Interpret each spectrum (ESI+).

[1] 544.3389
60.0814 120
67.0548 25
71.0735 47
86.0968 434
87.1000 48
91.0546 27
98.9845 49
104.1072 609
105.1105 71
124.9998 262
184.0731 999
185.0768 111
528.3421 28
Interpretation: The ion is C26H52NNaO7P+. Another ion of the same compound would help confirm this. Observed at 2.9 min.
Annotated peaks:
60.0814: C3H10N+
86.0968: C5H12N+
104.1072: C5H14NO+

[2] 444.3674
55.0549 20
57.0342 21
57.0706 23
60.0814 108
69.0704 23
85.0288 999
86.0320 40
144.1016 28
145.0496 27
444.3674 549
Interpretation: Fragments are those of a acylcarnitine. Mass fits CAR 18:0;O, C25H49NO5, as [M+H]+. Observed at 2.9 min.
Annotated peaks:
60.0814: C3H10N+
85.0288: C4H5O2+
444.3674: C25H50NO5+ precursor

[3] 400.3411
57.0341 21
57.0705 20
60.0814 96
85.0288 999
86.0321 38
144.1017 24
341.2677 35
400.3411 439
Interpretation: The ion is C23H46NO4+. Observed at 2.9 min.
Annotated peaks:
60.0814: C3H10N+
85.0288: C4H5O2+
400.3411: C23H46NO4+ precursor

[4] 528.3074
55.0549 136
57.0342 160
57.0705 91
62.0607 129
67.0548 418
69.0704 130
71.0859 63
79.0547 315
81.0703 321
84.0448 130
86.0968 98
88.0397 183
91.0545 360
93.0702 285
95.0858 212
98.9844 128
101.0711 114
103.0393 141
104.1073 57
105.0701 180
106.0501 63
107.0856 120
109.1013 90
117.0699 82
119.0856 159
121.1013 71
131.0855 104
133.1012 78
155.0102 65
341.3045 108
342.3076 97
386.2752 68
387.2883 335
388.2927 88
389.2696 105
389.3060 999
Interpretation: LPE 22:5, C27H46NO7P, [M+H]+; lysophosphatidylethanolamine by its class-specific fragments. Observed at 3.0 min.
Annotated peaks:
55.0549: C4H7+
57.0342: C3H5O+
57.0705: C4H9+
62.0607: C2H8NO+
67.0548: C5H7+
69.0704: C5H9+
71.0859: C5H11+
79.0547: C6H7+
81.0703: C6H9+
84.0448: C4H6NO+
88.0397: C3H6NO2+
91.0545: C7H7+
93.0702: C7H9+
95.0858: C7H11+
98.9844: H4O4P+
103.0393: C4H7O3+
105.0701: C8H9+
106.0501: C3H8NO3+
107.0856: C8H11+
109.1013: C8H13+
117.0699: C9H9+
119.0856: C9H11+
121.1013: C9H13+
131.0855: C10H11+
133.1012: C10H13+
155.0102: C3H8O5P+
341.3045: C21H41O3+
387.2883: C25H39O3+
389.2696: C24H37O4+
389.3060: C25H41O3+

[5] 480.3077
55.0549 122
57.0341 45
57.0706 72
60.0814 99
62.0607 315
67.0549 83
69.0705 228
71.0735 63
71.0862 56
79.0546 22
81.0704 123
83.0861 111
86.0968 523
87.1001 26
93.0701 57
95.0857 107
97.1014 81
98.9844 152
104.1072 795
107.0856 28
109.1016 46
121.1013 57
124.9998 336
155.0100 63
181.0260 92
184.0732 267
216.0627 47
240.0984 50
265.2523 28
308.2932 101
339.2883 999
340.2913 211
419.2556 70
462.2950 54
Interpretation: The ion is C23H47NO7P+. Observed at 3.0 min.
Annotated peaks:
55.0549: C4H7+
57.0341: C3H5O+
57.0706: C4H9+
60.0814: C3H10N+
62.0607: C2H8NO+
67.0549: C5H7+
69.0705: C5H9+
71.0862: C5H11+
81.0704: C6H9+
83.0861: C6H11+
86.0968: C5H12N+
93.0701: C7H9+
95.0857: C7H11+
97.1014: C7H13+
98.9844: H4O4P+
104.1072: C5H14NO+
109.1016: C8H13+
121.1013: C9H13+
124.9998: C2H6O4P+
155.0100: C3H8O5P+
181.0260: C5H10O5P+
184.0732: C5H15NO4P+
216.0627: C5H15NO6P+
339.2883: C21H39O3+
419.2556: C21H40O6P+

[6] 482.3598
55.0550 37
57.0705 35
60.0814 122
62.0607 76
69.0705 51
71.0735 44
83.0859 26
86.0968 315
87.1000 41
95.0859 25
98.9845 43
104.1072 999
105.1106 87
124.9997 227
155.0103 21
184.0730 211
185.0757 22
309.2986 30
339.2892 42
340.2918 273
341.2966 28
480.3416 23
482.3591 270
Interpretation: C24H52NO6P, [M+H]+: LPC O-16:0 or an isomer (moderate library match). Observed at 3.0 min.
Annotated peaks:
57.0705: C4H9+
60.0814: C3H10N+
86.0968: C5H12N+
104.1072: C5H14NO+
124.9997: C2H6O4P+
184.0730: C5H15NO4P+
482.3591: C24H53NO6P+ precursor

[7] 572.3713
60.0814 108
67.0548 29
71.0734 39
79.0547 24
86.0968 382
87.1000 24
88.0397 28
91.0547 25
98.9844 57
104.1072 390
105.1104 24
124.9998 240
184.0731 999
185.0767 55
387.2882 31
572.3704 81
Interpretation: Fragments are those of a lysophosphatidylcholine. Mass fits LPC 22:4, C30H54NO7P, as [M+H]+. Double-bond position and branching are not determined. Observed at 3.0 min.
Annotated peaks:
60.0814: C3H10N+
86.0968: C5H12N+
98.9844: H4O4P+
104.1072: C5H14NO+
124.9998: C2H6O4P+
184.0731: C5H15NO4P+
572.3704: C30H55NO7P+ precursor

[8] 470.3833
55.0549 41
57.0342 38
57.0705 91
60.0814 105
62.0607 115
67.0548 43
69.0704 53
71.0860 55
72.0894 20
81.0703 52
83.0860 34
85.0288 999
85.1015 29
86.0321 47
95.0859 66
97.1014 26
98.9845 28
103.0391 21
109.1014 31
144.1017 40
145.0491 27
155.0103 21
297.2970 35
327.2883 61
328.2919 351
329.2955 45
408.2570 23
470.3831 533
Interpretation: Level 3: CAR 20:1;O | C27H51NO5 | [M+H]+. Observed at 3.0 min.
Annotated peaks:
55.0549: C4H7+
57.0705: C4H9+
60.0814: C3H10N+
62.0607: C2H8NO+
67.0548: C5H7+
69.0704: C5H9+
71.0860: C5H11+
81.0703: C6H9+
85.0288: C4H5O2+
95.0859: C7H11+
327.2883: C20H39O3+
470.3831: C27H52NO5+ precursor

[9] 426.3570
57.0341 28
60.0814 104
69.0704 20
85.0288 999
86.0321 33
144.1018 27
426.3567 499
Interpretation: The ion is C25H48NO4+. Likely class: Fatty Acyls. Observed at 3.0 min.
Annotated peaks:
60.0814: C3H10N+
85.0288: C4H5O2+
426.3567: C25H48NO4+ precursor

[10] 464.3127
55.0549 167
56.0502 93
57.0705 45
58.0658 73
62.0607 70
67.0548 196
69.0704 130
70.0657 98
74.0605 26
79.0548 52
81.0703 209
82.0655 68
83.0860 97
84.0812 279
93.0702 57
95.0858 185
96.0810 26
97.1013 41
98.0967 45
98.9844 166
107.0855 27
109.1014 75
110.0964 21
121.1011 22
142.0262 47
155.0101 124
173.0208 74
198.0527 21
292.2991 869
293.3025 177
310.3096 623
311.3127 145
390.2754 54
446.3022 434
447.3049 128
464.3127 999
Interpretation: The ion is C23H47NO6P+. Observed at 3.0 min.
Annotated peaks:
55.0549: C4H7+
56.0502: C3H6N+
57.0705: C4H9+
58.0658: C3H8N+
62.0607: C2H8NO+
67.0548: C5H7+
69.0704: C5H9+
70.0657: C4H8N+
79.0548: C6H7+
81.0703: C6H9+
82.0655: C5H8N+
83.0860: C6H11+
84.0812: C5H10N+
93.0702: C7H9+
95.0858: C7H11+
97.1013: C7H13+
98.0967: C6H12N+
98.9844: H4O4P+
109.1014: C8H13+
142.0262: C2H9NO4P+
155.0101: C3H8O5P+
173.0208: C3H10O6P+
292.2991: C20H38N+
310.3096: C20H40NO+
390.2754: C20H41NO4P+
446.3022: C23H45NO5P+
464.3127: C23H47NO6P+ precursor

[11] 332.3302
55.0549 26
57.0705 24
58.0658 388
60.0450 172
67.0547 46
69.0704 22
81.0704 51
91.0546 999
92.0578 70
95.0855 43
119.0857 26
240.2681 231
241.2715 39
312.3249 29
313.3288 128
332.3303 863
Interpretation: [M]+ of C23H42N: Benzyl-dimethyl-tetradecylammonium, CCCCCCCCCCCCCC[N+](C)(C)Cc1ccccc1, or an isomer much like it. Observed at 3.0 min.
Ranked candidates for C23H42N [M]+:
Benzyl-dimethyl-tetradecylammonium, CCCCCCCCCCCCCC[N+](C)(C)Cc1ccccc1: 0.47
something else: 0.53
Annotated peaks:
58.0658: C3H8N+
67.0547: C5H7+
81.0704: C6H9+
91.0546: C7H7+
95.0855: C7H11+
240.2681: C16H34N+
332.3303: C23H42N+ precursor

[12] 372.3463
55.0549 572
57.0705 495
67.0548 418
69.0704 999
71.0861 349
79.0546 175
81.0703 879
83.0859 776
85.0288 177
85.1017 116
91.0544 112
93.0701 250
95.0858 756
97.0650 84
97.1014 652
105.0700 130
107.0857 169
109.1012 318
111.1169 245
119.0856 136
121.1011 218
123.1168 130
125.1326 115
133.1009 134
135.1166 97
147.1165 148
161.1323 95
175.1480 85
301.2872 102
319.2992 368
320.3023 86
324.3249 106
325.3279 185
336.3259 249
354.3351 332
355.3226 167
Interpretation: The ion is C22H46NO3+. Observed at 3.0 min.
Annotated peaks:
55.0549: C4H7+
57.0705: C4H9+
67.0548: C5H7+
69.0704: C5H9+
71.0861: C5H11+
79.0546: C6H7+
81.0703: C6H9+
83.0859: C6H11+
85.0288: C4H5O2+
85.1017: C6H13+
91.0544: C7H7+
93.0701: C7H9+
95.0858: C7H11+
97.0650: C6H9O+
97.1014: C7H13+
105.0700: C8H9+
107.0857: C8H11+
109.1012: C8H13+
111.1169: C8H15+
119.0856: C9H11+
121.1011: C9H13+
123.1168: C9H15+
125.1326: C9H17+
133.1009: C10H13+
135.1166: C10H15+
147.1165: C11H15+
161.1323: C12H17+
175.1480: C13H19+
319.2992: C22H39O+
336.3259: C22H42NO+
355.3226: C22H43O3+

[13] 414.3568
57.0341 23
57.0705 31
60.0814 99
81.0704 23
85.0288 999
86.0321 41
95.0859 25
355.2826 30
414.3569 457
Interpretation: Fragments are those of a acylcarnitine. Mass fits CAR 17:0, C24H47NO4, as [M+H]+. Observed at 3.0 min.
Annotated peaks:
60.0814: C3H10N+
85.0288: C4H5O2+
414.3569: C24H48NO4+ precursor

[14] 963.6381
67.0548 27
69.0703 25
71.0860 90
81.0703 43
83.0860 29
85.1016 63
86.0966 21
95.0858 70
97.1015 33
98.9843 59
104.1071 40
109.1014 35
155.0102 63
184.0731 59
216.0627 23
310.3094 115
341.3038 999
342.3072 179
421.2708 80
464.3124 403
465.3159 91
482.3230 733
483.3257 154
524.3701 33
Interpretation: The ion is C46H97N2O14P2+. Likely class: Glycerophospholipids. Observed at 3.0 min.
Annotated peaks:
71.0860: C5H11+
81.0703: C6H9+
85.1016: C6H13+
95.0858: C7H11+
98.9843: H4O4P+
155.0102: C3H8O5P+
184.0731: C5H15NO4P+
310.3094: C20H40NO+
341.3038: C21H41O3+
464.3124: C23H47NO6P+

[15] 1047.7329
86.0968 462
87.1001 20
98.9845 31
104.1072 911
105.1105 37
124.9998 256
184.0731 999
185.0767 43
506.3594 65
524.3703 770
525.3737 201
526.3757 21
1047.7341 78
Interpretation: The ion is C52H109N2O14P2+. Likely class: Glycerophospholipids. Observed at 3.1 min.
Annotated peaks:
86.0968: C5H12N+
104.1072: C5H14NO+
124.9998: C2H6O4P+
184.0731: C5H15NO4P+
506.3594: C26H53NO6P+
1047.7341: C52H109N2O14P2+ precursor

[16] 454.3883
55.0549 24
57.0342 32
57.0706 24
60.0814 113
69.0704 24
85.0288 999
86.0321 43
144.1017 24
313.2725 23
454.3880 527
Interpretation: Fragments are those of a acylcarnitine. Mass fits CAR 20:1, C27H51NO4, as [M+H]+. Observed at 3.1 min.
Annotated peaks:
60.0814: C3H10N+
85.0288: C4H5O2+
454.3880: C27H52NO4+ precursor

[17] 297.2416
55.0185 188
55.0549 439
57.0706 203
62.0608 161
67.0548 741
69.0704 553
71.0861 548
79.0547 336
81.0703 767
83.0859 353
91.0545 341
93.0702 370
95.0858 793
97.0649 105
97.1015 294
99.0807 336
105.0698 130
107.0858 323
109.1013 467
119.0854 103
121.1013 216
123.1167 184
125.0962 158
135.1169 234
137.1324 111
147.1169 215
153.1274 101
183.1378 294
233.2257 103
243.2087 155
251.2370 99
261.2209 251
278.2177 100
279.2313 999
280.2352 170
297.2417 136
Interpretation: The ion is C18H33O3+. Observed at 3.1 min.
Annotated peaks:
55.0185: C3H3O+
55.0549: C4H7+
57.0706: C4H9+
67.0548: C5H7+
69.0704: C5H9+
71.0861: C5H11+
79.0547: C6H7+
81.0703: C6H9+
83.0859: C6H11+
91.0545: C7H7+
93.0702: C7H9+
95.0858: C7H11+
97.0649: C6H9O+
97.1015: C7H13+
99.0807: C6H11O+
105.0698: C8H9+
107.0858: C8H11+
109.1013: C8H13+
119.0854: C9H11+
121.1013: C9H13+
123.1167: C9H15+
125.0962: C8H13O+
135.1169: C10H15+
137.1324: C10H17+
147.1169: C11H15+
153.1274: C10H17O+
183.1378: C11H19O2+
233.2257: C17H29+
251.2370: C17H31O+
261.2209: C18H29O+
279.2313: C18H31O2+
297.2417: C18H33O3+ precursor

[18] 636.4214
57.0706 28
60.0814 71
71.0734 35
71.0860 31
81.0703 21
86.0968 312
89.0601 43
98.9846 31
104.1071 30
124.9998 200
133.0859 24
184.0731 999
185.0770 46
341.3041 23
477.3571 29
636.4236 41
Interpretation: The ion is C32H63NO9P+. Observed at 3.1 min.
Annotated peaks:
60.0814: C3H10N+
86.0968: C5H12N+
124.9998: C2H6O4P+
184.0731: C5H15NO4P+
636.4236: C32H63NO9P+ precursor

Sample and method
Organism: Mus musculus
Mass spectrometer: Q Exactive Plus
Preparation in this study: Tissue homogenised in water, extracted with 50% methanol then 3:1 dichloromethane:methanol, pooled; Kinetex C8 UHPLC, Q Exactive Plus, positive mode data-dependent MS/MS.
Sample: time: 17 days after infection; method: C8 column, positive mode, Q Exactive Plus; treatment: infected, carnitine; material: oesophagus; strain: C3H/HeJ; health: acute Chagas disease
Title: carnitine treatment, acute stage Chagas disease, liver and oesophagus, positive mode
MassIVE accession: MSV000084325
